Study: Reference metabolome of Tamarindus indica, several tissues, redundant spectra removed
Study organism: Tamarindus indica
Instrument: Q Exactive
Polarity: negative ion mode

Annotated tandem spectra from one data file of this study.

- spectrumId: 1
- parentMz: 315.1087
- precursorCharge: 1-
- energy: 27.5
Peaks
  59.014, 25 (C2H3O2-)
  87.009, 14 (C3H3O3-)
  103.003, 10 (C3H3O4-)
  112.988, 19 (C4HO4-)
  121.102, 11 (C9H13-)
  130.999, 3
  149.009, 4
  165.092, 7 (C10H13O2-)
  183.103, 100 (C10H15O3-)
  184.106, 5
  315.108, 4 (C14H19O8- precursor)
END
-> Likely formula C14H20O8 ([M-H]-, ion C14H19O8-). Confidence 1.00.

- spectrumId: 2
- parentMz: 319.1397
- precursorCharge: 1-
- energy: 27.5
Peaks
  59.014, 41 (C2H3O2-)
  71.014, 25 (C3H3O2-)
  73.030, 3
  83.014, 3 (C4H3O2-)
  85.029, 6 (C4H5O2-)
  89.025, 16 (C3H5O3-)
  101.025, 17 (C4H5O3-)
  111.082, 20 (C7H11O-)
  113.025, 7 (C5H5O3-)
  119.035, 6 (C4H7O4-)
  139.076, 5 (C8H11O2-)
  157.087, 67 (C8H13O3-)
  158.090, 3
  319.140, 100 (C14H23O8- precursor)
END
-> Likely formula C14H24O8 ([M-H]-, ion C14H23O8-). Confidence 0.99.
Possible structures for C14H24O8 [M-H]- (probability): O=C(O)C(OC1OC(CO)C(O)C(O)C1O)C1CCCCC1 (in silico) 9%; C=CCCCCC(OC1OC(CO)C(O)C(O)C1O)C(=O)O (in silico) 3%; not listed 88%

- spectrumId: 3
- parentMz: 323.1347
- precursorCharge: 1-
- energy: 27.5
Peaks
  59.014, 100 (C2H3O2-)
  71.014, 16 (C3H3O2-)
  85.030, 3
  89.024, 21 (C3H5O3-)
  101.024, 11 (C4H5O3-)
  113.025, 7 (C5H5O3-)
  119.035, 9 (C4H7O4-)
  143.071, 3
  161.046, 4 (C6H9O5-)
  179.056, 4 (C6H11O6-)
  281.124, 2
  323.135, 37 (C13H23O9- precursor)
END
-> The ion is C13H23O9-. Confidence 1.00.

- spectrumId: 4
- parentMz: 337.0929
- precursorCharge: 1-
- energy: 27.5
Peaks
  67.019, 5 (C4H3O-)
  71.014, 2 (C3H3O2-)
  93.035, 29 (C6H5O- (piece *c1ccc(O)cc1))
  111.045, 5 (C6H7O2-)
  119.050, 14 (C8H7O- (piece *C=Cc1ccc(O)cc1))
  137.024, 5 (C7H5O3-)
  155.035, 5 (C7H7O4-)
  163.040, 19 (C9H7O3- coumarate)
  173.045, 100 (C7H9O5- (piece *C1C(O)CC(O)(C(=O)O)CC1O))
  174.049, 3
  337.093, 3 (C16H17O8- precursor)
END
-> Level 2: 4-P-Coumaroylquinic acid | C16H18O8 | [M-H]- | O=C(C=Cc1ccc(O)cc1)OC1C(O)CC(O)(C(=O)O)CC1O. (Organooxygen compounds)

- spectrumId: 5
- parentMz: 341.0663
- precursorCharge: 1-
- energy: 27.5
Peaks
  109.030, 25 (C6H5O2-)
  123.045, 19 (C7H7O2-)
  151.040, 10 (C8H7O3-)
  177.019, 40 (C9H5O4-)
  189.019, 45
  190.027, 16 (C10H6O4-•)
  191.035, 7 (C10H7O4-)
  216.006, 11
  217.014, 20
  219.030, 10 (C11H7O5-)
  231.030, 7 (C12H7O5-)
  281.045, 13 (C16H9O5-)
  297.077, 9 (C17H13O5-)
  341.066, 100 (C18H13O7- precursor)
END
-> The ion is C18H13O7-. Class: Flavonoids. Confidence 1.00.

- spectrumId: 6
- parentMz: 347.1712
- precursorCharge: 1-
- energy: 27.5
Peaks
  59.014, 32 (C2H3O2-)
  71.014, 7 (C3H3O2-)
  72.993, 4 (C2HO3-)
  87.009, 16 (C3H3O3-)
  89.024, 7 (C3H5O3-)
  101.024, 6 (C4H5O3-)
  103.004, 11 (C3H3O4-)
  112.988, 21 (C4HO4-)
  113.024, 3
  167.108, 23 (C10H15O2-)
  185.118, 5 (C10H17O3-)
  215.165, 100 (C12H23O3-)
  216.168, 6
  347.172, 27 (C16H27O8- precursor)
END
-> Likely formula C16H28O8 ([M-H]-, ion C16H27O8-). Confidence 0.97.

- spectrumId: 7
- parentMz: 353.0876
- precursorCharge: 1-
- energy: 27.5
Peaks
  67.019, 4 (C4H3O-)
  85.029, 6 (C4H5O2-)
  93.035, 20 (C6H5O-)
  111.045, 5 (C6H7O2-)
  135.045, 54 (C8H7O2- (piece *C=Cc1ccc(O)c(O)c1))
  137.025, 5 (C7H5O3-)
  155.035, 6 (C7H7O4-)
  161.024, 4 (C9H5O3- (piece *C(=O)C=Cc1ccc(O)c(O)c1))
  173.045, 100 (C7H9O5- (piece *C1C(O)CC(O)(C(=O)O)CC1O))
  174.049, 4
  179.035, 64 (C9H7O4- caffeate)
  180.038, 4
  191.056, 43 (C7H11O6- quinate)
  353.088, 13 (C16H17O9- precursor)
END
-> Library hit: Cryptochlorogenic acid; C16H18O9; [M-H]-; O=C(C=Cc1ccc(O)c(O)c1)OC1C(O)CC(O)(C(=O)O)CC1O.

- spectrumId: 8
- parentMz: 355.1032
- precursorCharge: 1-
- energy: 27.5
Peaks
  85.030, 22 (C4H5O2-)
  93.035, 24 (C6H5O-)
  134.038, 100 (C8H6O2-•)
  135.046, 37 (C8H7O2-)
  136.049, 20
  149.061, 27 (C9H9O2-)
  173.046, 43 (C7H9O5-)
  174.049, 29
  175.050, 38
  178.027, 17 (C9H6O4-•)
  179.035, 24 (C9H7O4-)
  181.040, 22
  191.056, 22 (C7H11O6-)
  193.049, 71
END
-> Likely formula C16H20O9 ([M-H]-, ion C16H19O9-). Confidence 0.97.
Possible structures for C16H20O9 [M-H]- (probability): COc1cc(C=CC(=O)O)ccc1OC1OC(CO)C(O)C(O)C1O 14%; HY-N2723, COc1cc(C=CC(=O)OCC2OC(O)C(O)C(O)C2O)ccc1O 11%; Feruloyl Hexoside, COc1cc(C=CC(=O)OC2OC(CO)C(O)C(O)C2O)ccc1O 7%; COc1ccc(C=CC(=O)O)cc1OC1OC(CO)C(O)C(O)C1O 5%; 1-O-2'-Hydroxy-4'-methoxycinnamoyl-b-glucose, COc1ccc(C=CC(=O)OC2OC(CO)C(O)C(O)C2O)c(O)c1 4%; not listed 59%

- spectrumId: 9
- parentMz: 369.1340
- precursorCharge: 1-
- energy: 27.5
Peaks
  83.014, 10 (C4H3O2-)
  97.030, 13 (C5H5O2-)
  109.030, 42 (C6H5O2-)
  123.045, 36 (C7H7O2-)
  149.025, 14 (C8H5O3-)
  151.040, 14 (C8H7O3-)
  161.061, 10 (C10H9O2-)
  203.071, 10 (C12H11O3-)
  205.050, 19 (C11H9O4-)
  205.087, 12 (C12H13O3-)
  207.103, 10 (C12H15O3-)
  237.149, 14
  325.143, 16
  369.134, 100 (C21H21O6- precursor)
END
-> Likely formula C21H22O6 ([M-H]-, ion C21H21O6-). Confidence 0.95.

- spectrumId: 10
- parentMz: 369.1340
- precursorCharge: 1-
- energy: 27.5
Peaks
  83.014, 8 (C4H3O2-)
  97.029, 13 (C5H5O2-)
  109.030, 40 (C6H5O2-)
  123.045, 30 (C7H7O2-)
  149.024, 11 (C8H5O3-)
  151.040, 12 (C8H7O3-)
  161.061, 11 (C10H9O2-)
  203.071, 9 (C12H11O3-)
  205.050, 22 (C11H9O4-)
  205.086, 11 (C12H13O3-)
  207.102, 9 (C12H15O3-)
  247.061, 12 (C13H11O5-)
  325.145, 20 (C20H21O4-)
  369.134, 100 (C21H21O6- precursor)
END
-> Likely formula C21H22O6 ([M-H]-, ion C21H21O6-). Class: Flavonoids. Confidence 0.96.

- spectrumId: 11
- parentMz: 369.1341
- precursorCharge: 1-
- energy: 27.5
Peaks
  83.014, 8 (C4H3O2-)
  97.029, 13 (C5H5O2-)
  109.030, 40 (C6H5O2-)
  121.030, 8 (C7H5O2-)
  123.045, 31 (C7H7O2-)
  149.024, 12 (C8H5O3-)
  151.040, 11 (C8H7O3-)
  161.061, 9 (C10H9O2-)
  203.071, 10 (C12H11O3-)
  205.050, 19 (C11H9O4-)
  205.086, 12 (C12H13O3-)
  247.061, 12 (C13H11O5-)
  325.144, 19 (C20H21O4-)
  369.134, 100 (C21H21O6- precursor)
END
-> Likely formula C21H22O6 ([M-H]-, ion C21H21O6-). Class: Flavonoids. Confidence 0.96.

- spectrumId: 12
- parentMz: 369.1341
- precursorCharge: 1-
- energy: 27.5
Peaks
  97.030, 11 (C5H5O2-)
  109.030, 44 (C6H5O2-)
  123.045, 30 (C7H7O2-)
  149.024, 9 (C8H5O3-)
  151.040, 14 (C8H7O3-)
  161.061, 9 (C10H9O2-)
  203.072, 10 (C12H11O3-)
  205.051, 15 (C11H9O4-)
  205.087, 11 (C12H13O3-)
  207.102, 9 (C12H15O3-)
  217.087, 8 (C13H13O3-)
  247.061, 8 (C13H11O5-)
  325.144, 14
  369.134, 100 (C21H21O6- precursor)
END
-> Likely formula C21H22O6 ([M-H]-, ion C21H21O6-). Class: Flavonoids. Confidence 0.96.

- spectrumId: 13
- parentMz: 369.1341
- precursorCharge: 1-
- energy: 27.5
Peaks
  83.014, 10 (C4H3O2-)
  97.030, 14 (C5H5O2-)
  109.030, 43 (C6H5O2-)
  123.045, 30 (C7H7O2-)
  149.024, 13 (C8H5O3-)
  151.040, 13 (C8H7O3-)
  161.061, 12 (C10H9O2-)
  203.071, 10 (C12H11O3-)
  205.050, 18 (C11H9O4-)
  205.087, 14 (C12H13O3-)
  207.102, 11 (C12H15O3-)
  247.061, 10 (C13H11O5-)
  325.145, 20 (C20H21O4-)
  369.134, 100 (C21H21O6- precursor)
END
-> Likely formula C21H22O6 ([M-H]-, ion C21H21O6-). Class: Flavonoids. Confidence 0.96.

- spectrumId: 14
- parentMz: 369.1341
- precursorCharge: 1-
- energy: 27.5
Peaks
  97.030, 11 (C5H5O2-)
  109.030, 37 (C6H5O2-)
  123.045, 31 (C7H7O2-)
  149.024, 10 (C8H5O3-)
  151.040, 12 (C8H7O3-)
  161.061, 10 (C10H9O2-)
  203.072, 10 (C12H11O3-)
  205.050, 16 (C11H9O4-)
  205.087, 10 (C12H13O3-)
  207.103, 10 (C12H15O3-)
  217.087, 8 (C13H13O3-)
  247.061, 9 (C13H11O5-)
  325.145, 17 (C20H21O4-)
  369.134, 100 (C21H21O6- precursor)
END
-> Likely formula C21H22O6 ([M-H]-, ion C21H21O6-). Class: Flavonoids. Confidence 0.96.

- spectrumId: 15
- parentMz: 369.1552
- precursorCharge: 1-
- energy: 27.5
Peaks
  59.014, 27 (C2H3O2-)
  72.993, 3
  80.965, 3
  84.993, 2
  87.009, 18 (C3H3O3-)
  103.004, 11 (C3H3O4-)
  112.988, 21 (C4HO4-)
  130.999, 3
  149.097, 4
  161.097, 13 (C11H13O-)
  167.108, 41 (C10H15O2-)
  219.139, 5 (C14H19O2-)
  237.150, 100 (C14H21O3-)
  238.153, 8
END
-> Likely formula C18H26O8 ([M-H]-, ion C18H25O8-). Confidence 0.97.

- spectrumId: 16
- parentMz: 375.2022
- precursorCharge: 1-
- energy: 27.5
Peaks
  59.014, 19 (C2H3O2-)
  72.993, 2
  87.009, 14 (C3H3O3-)
  103.004, 12 (C3H3O4-)
  112.988, 22 (C4HO4-)
  130.999, 3
  243.196, 100 (C14H27O3-)
  244.200, 9
  375.204, 4 (C18H31O8- precursor)
END
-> The ion is C18H31O8-. Confidence 1.00.

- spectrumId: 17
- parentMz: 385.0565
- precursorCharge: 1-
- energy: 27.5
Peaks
  109.030, 29 (C6H5O2-)
  123.045, 26 (C7H7O2-)
  135.045, 21 (C8H7O2-)
  173.046, 36
  177.019, 36 (C9H5O4-)
  179.035, 16 (C9H7O4-)
  189.019, 100
  190.027, 23 (C10H6O4-•)
  191.035, 20 (C10H7O4-)
  216.006, 14
  217.014, 55
  219.030, 22 (C11H7O5-)
  231.030, 18 (C12H7O5-)
  341.066, 98 (C18H13O7-)
END
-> Likely formula C19H14O9 ([M-H]-, ion C19H13O9-). Confidence 0.97.
Possible structures for C19H14O9 [M-H]- (probability): O=C(O)c1cc(=O)oc2cc(O)c3c(c12)OC(c1ccc(O)c(O)c1)C(O)C3 11%; not listed 89%

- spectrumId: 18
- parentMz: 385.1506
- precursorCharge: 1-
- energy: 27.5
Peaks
  59.014, 19 (C2H3O2-)
  71.014, 17 (C3H3O2-)
  85.029, 9 (C4H5O2-)
  87.009, 48 (C3H3O3-)
  113.025, 7 (C5H5O3-)
  115.004, 76 (C4H3O4-)
  139.004, 12
  157.014, 26 (C6H5O5-)
  165.128, 23 (C11H17O-)
  175.025, 100 (C6H7O6-)
  183.139, 74 (C11H19O2-)
  227.129, 51 (C12H19O4-)
  253.181, 33 (C15H25O3-)
  385.151, 47 (C18H25O9- precursor)
END
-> Likely formula C18H26O9 ([M-H]-, ion C18H25O9-). Confidence 1.00.

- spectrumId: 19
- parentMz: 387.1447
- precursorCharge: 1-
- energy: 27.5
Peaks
  59.014, 8 (C2H3O2-)
  95.050, 7 (C6H7O-)
  109.029, 62 (C6H5O2-)
  123.045, 72 (C7H7O2-)
  137.024, 18 (C7H5O3-)
  149.025, 18 (C8H5O3-)
  151.040, 28 (C8H7O3-)
  163.040, 15 (C9H7O3-)
  177.019, 31 (C9H5O4-)
  191.035, 7 (C10H7O4-)
  223.097, 19 (C12H15O4-)
  235.097, 7
  263.092, 67 (C14H15O5-)
  387.145, 100 (C21H23O7- precursor)
END
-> The ion is C21H23O7-. Confidence 1.00.

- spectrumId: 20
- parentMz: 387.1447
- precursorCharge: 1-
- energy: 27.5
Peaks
  97.030, 8 (C5H5O2-)
  109.030, 29 (C6H5O2-)
  123.045, 18 (C7H7O2-)
  125.025, 22 (C6H5O3-)
  137.024, 12 (C7H5O3-)
  151.040, 10 (C8H7O3-)
  161.061, 7 (C10H9O2-)
  203.071, 19 (C12H11O3-)
  205.051, 15 (C11H9O4-)
  245.082, 21 (C14H13O4-)
  289.072, 100 (C15H13O6-)
  290.076, 7
  343.119, 12 (C19H19O6-)
  387.145, 45 (C21H23O7- precursor)
END
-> Likely formula C21H24O7 ([M-H]-, ion C21H23O7-). Class: Flavonoids. Confidence 0.99.

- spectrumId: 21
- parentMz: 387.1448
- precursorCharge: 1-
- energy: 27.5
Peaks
  95.050, 8 (C6H7O-)
  109.030, 67 (C6H5O2-)
  123.045, 81 (C7H7O2-)
  135.045, 6 (C8H7O2-)
  137.024, 27 (C7H5O3-)
  149.024, 21 (C8H5O3-)
  151.040, 30 (C8H7O3-)
  163.040, 11 (C9H7O3-)
  177.019, 34 (C9H5O4-)
  191.036, 9 (C10H7O4-)
  223.097, 23 (C12H15O4-)
  235.098, 7 (C13H15O4-)
  263.092, 76 (C14H15O5-)
  387.145, 100 (C21H23O7- precursor)
END
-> Likely formula C21H24O7 ([M-H]-, ion C21H23O7-). Confidence 1.00.

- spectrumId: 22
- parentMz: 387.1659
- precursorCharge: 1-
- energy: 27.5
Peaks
  59.014, 80 (C2H3O2-)
  71.014, 15 (C3H3O2-)
  78.959, 4
  85.030, 4 (C4H5O2-)
  89.024, 16 (C3H5O3-)
  96.970, 7
  101.025, 10 (C4H5O3-)
  113.024, 7 (C5H5O3-)
  119.035, 6 (C4H7O4-)
  163.113, 5 (C11H15O-)
  207.103, 13 (C12H15O3-)
  387.166, 100 (C18H27O9- precursor)
END
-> Likely formula C18H28O9 ([M-H]-, ion C18H27O9-). Class: Fatty Acyls. Confidence 0.99.
Possible structures for C18H28O9 [M-H]- (probability): 12:4+3O fatty acyl hexoside, O=C(O)CC1CCC(=O)C1CC=CCCOC1OC(CO)C(O)C(O)C1O 30%; CC=CC(CC1C(=O)CCC1CC(=O)O)OC1OC(CO)C(O)C(O)C1O 7%; beta-Glucopyranosyl-11-hydroxyjasmonic acid, CC(C=CCC1C(=O)CCC1CC(=O)O)OC1OC(CO)C(O)C(O)C1O 5%; O=C(O)CC1CCC(=O)C1CC=CCCOC1C(CO)OC(O)C(O)C1O 4%; CCC=CCC1C(=O)CC(OC2OC(CO)C(O)C(O)C2O)C1CC(=O)O 4%; not listed 50%

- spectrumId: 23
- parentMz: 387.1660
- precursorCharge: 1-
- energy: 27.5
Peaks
  59.014, 86 (C2H3O2-)
  71.014, 19 (C3H3O2-)
  72.993, 2
  78.959, 4
  85.030, 4 (C4H5O2-)
  89.024, 17 (C3H5O3-)
  96.960, 2
  96.970, 9
  101.024, 12 (C4H5O3-)
  113.024, 7 (C5H5O3-)
  119.035, 7 (C4H7O4-)
  163.113, 5 (C11H15O-)
  207.103, 14 (C12H15O3-)
  387.166, 100 (C18H27O9- precursor)
END
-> Likely formula C18H28O9 ([M-H]-, ion C18H27O9-). Class: Fatty Acyls. Confidence 0.99.
Possible structures for C18H28O9 [M-H]- (probability): 12:4+3O fatty acyl hexoside, O=C(O)CC1CCC(=O)C1CC=CCCOC1OC(CO)C(O)C(O)C1O 30%; CC=CC(CC1C(=O)CCC1CC(=O)O)OC1OC(CO)C(O)C(O)C1O 7%; beta-Glucopyranosyl-11-hydroxyjasmonic acid, CC(C=CCC1C(=O)CCC1CC(=O)O)OC1OC(CO)C(O)C(O)C1O 5%; O=C(O)CC1CCC(=O)C1CC=CCCOC1C(CO)OC(O)C(O)C1O 4%; CCC=CCC1C(=O)CC(OC2OC(CO)C(O)C(O)C2O)C1CC(=O)O 4%; not listed 50%

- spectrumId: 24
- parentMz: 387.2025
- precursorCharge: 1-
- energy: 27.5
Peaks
  59.014, 100 (C2H3O2-)
  71.014, 84 (C3H3O2-)
  73.030, 13 (C3H5O2-)
  83.014, 9 (C4H3O2-)
  85.030, 27 (C4H5O2-)
  89.025, 71 (C3H5O3-)
  95.014, 7 (C5H3O2-)
  101.025, 62 (C4H5O3-)
  113.025, 35 (C5H5O3-)
  119.035, 32 (C4H7O4-)
  161.046, 25 (C6H9O5-)
  179.056, 7
  225.150, 9 (C13H21O3-)
  387.203, 33 (C19H31O8- precursor)
END
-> Level 3: related to the [M-H]- ion of 2-(6-hydroxy-2,6-dimethylocta-2,7-dienoxy)-6-(hydroxymethyl)oxane-3,4,5-triol, C=CC(C)(O)CCC=C(C)COC1OC(CO)C(O)C(O)C1O, with +C3H4O (+56.0262 Da). Ion C19H31O8-, neutral C19H32O8.

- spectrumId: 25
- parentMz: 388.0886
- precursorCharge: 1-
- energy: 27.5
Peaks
  59.014, 14 (C2H3O2-)
  71.014, 17 (C3H3O2-)
  72.993, 6 (C2HO3-)
  75.009, 13 (C2H3O3-)
  85.030, 15 (C4H5O2-)
  89.025, 6 (C3H5O3-)
  94.030, 100 (C5H4NO-)
  95.014, 5 (C5H3O2-)
  99.009, 7 (C4H3O3-)
  113.025, 16 (C5H5O3-)
  138.020, 74 (C6H4NO3-)
  212.056, 6 (C9H10NO5-)
  249.062, 77 (C9H13O8-)
  388.089, 69 (C15H18NO11- precursor)
END
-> The ion is C15H18NO11-. Class: Organooxygen compounds. Confidence 0.94.

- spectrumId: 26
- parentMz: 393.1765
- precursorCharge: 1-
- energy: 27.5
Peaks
  59.014, 92 (C2H3O2-)
  71.014, 75 (C3H3O2-)
  73.029, 24 (C3H5O2-)
  83.014, 16 (C4H3O2-)
  85.030, 34 (C4H5O2-)
  89.024, 35 (C3H5O3-)
  99.009, 10 (C4H3O3-)
  101.024, 68 (C4H5O3-)
  113.025, 27 (C5H5O3-)
  131.035, 30 (C5H7O4-)
  149.045, 9 (C5H9O5-)
  161.046, 19 (C6H9O5-)
  261.134, 83 (C12H21O6-)
  393.176, 100 (C17H29O10- precursor)
END
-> The ion is C17H29O10-. Class: Fatty Acyls. Confidence 1.00.

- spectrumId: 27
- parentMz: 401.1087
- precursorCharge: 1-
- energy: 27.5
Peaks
  85.029, 6 (C4H5O2-)
  87.009, 66 (C3H3O3-)
  164.048, 22 (C9H8O3-•)
  166.027, 11 (C8H6O4-•)
  179.035, 17 (C9H7O4-)
  179.071, 50 (C10H11O3-)
  181.051, 10 (C9H9O4-)
  193.051, 8 (C10H9O4-)
  194.059, 16 (C10H10O4-•)
  209.082, 26 (C11H13O4-)
  265.072, 100 (C13H13O6-)
  266.075, 8
  325.093, 28 (C15H17O8-)
  401.109, 87 (C17H21O11- precursor)
END
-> The ion is C17H21O11-. Confidence 1.00.

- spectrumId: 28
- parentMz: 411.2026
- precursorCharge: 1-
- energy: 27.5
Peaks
  59.014, 100 (C2H3O2-)
  71.014, 23 (C3H3O2-)
  73.030, 26 (C3H5O2-)
  83.014, 6 (C4H3O2-)
  85.030, 5 (C4H5O2-)
  89.025, 7 (C3H5O3-)
  101.024, 23 (C4H5O3-)
  113.025, 9 (C5H5O3-)
  119.035, 3
  137.097, 6 (C9H13O-)
  161.046, 3
END
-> Likely formula C21H32O8 ([M-H]-, ion C21H31O8-). Confidence 0.97.
Possible structures for C21H32O8 [M-H]- (probability): CC(=O)OCC1OC(OC(C)C=CC2C(C)=CC(=O)CC2(C)C)C(O)C(O)C1O 29%; CC(=O)OC1C(OC(C)C=CC2C(C)=CC(=O)CC2(C)C)OC(CO)C(O)C1O (in silico) 3%; not listed 68%

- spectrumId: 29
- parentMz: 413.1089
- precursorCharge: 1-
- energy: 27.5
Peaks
  59.014, 19 (C2H3O2-)
  71.014, 20 (C3H3O2-)
  75.009, 11 (C2H3O3-)
  85.030, 21 (C4H5O2-)
  87.009, 8 (C3H3O3-)
  89.024, 8 (C3H5O3-)
  99.009, 7 (C4H3O3-)
  113.025, 29 (C5H5O3-)
  119.050, 19 (C8H7O-)
  145.029, 17 (C9H5O2-)
  163.040, 18 (C9H7O3-)
  249.062, 6 (C9H13O8-)
  267.072, 100 (C9H15O9-)
  413.108, 21 (C18H21O11- precursor)
END
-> Likely formula C18H22O11 ([M-H]-, ion C18H21O11-). Confidence 1.00.
Possible structures for C18H22O11 [M-H]- (probability): O=C(C=Cc1ccc(O)cc1)OCC(O)COC1OC(C(=O)O)C(O)C(O)C1O (in silico) 10%; O=C(C=Cc1ccc(O)cc1)OCC(CO)OC1OC(C(=O)O)C(O)C(O)C1O (in silico) 3%; not listed 87%

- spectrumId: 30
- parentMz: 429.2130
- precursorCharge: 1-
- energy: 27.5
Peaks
  59.014, 100 (C2H3O2-)
  71.014, 12 (C3H3O2-)
  73.029, 2
  85.030, 4
  89.024, 13 (C3H5O3-)
  101.024, 8 (C4H5O3-)
  113.025, 7 (C5H5O3-)
  119.035, 5 (C4H7O4-)
  161.045, 3
  179.056, 3
  369.191, 5
  387.202, 8
END
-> The ion is C21H33O9-. Confidence 1.00.

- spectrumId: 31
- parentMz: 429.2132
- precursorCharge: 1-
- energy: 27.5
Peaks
  59.014, 100 (C2H3O2-)
  71.014, 23 (C3H3O2-)
  73.029, 8 (C3H5O2-)
  83.014, 3
  85.030, 9 (C4H5O2-)
  89.025, 11 (C3H5O3-)
  101.025, 17 (C4H5O3-)
  113.024, 9 (C5H5O3-)
  119.035, 5 (C4H7O4-)
  225.150, 10 (C13H21O3-)
  369.192, 32 (C19H29O7-)
  387.203, 47 (C19H31O8-)
  388.206, 5
  429.213, 11 (C21H33O9- precursor)
END
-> The ion is C21H33O9-. Confidence 1.00.

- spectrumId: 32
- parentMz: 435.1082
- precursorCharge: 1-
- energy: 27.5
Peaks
  59.014, 10 (C2H3O2-)
  109.030, 16 (C6H5O2-)
  123.045, 16 (C7H7O2-)
  177.019, 23 (C9H5O4-)
  189.019, 54
  190.027, 13 (C10H6O4-•)
  191.035, 11 (C10H7O4-)
  217.014, 36
  219.030, 13 (C11H7O5-)
  231.030, 11 (C12H7O5-)
  303.218, 29
  341.066, 100 (C18H13O7-)
  342.069, 12
  435.108, 34 (C24H19O8- precursor)
END
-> Likely formula C24H20O8 ([M-H]-, ion C24H19O8-). Class: Flavonoids. Confidence 0.99.
Possible structures for C24H20O8 [M-H]- (probability): O=C1CC(c2ccc(O)cc2)c2c(O)cc3c(c2O1)CC(O)C(c1ccc(O)c(O)c1)O3 (in silico) 9%; O=C1CC(c2ccc(O)cc2)c2c(cc(O)c3c2OC(c2ccc(O)c(O)c2)C(O)C3)O1 8%; not listed 83%

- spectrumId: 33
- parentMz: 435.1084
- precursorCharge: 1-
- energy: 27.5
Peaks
  61.988, 9
  93.035, 9 (C6H5O-)
  109.029, 17 (C6H5O2-)
  123.045, 15 (C7H7O2-)
  177.019, 24 (C9H5O4-)
  189.019, 52
  190.027, 12 (C10H6O4-•)
  191.035, 11 (C10H7O4-)
  217.014, 34
  219.030, 14 (C11H7O5-)
  231.030, 12 (C12H7O5-)
  341.066, 100 (C18H13O7-)
  342.069, 10
  435.108, 37 (C24H19O8- precursor)
END
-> Likely formula C24H20O8 ([M-H]-, ion C24H19O8-). Class: Flavonoids. Confidence 1.00.
Possible structures for C24H20O8 [M-H]- (probability): O=C1CC(c2ccc(O)cc2)c2c(O)cc3c(c2O1)CC(O)C(c1ccc(O)c(O)c1)O3 (in silico) 9%; O=C1CC(c2ccc(O)cc2)c2c(cc(O)c3c2OC(c2ccc(O)c(O)c2)C(O)C3)O1 8%; not listed 83%
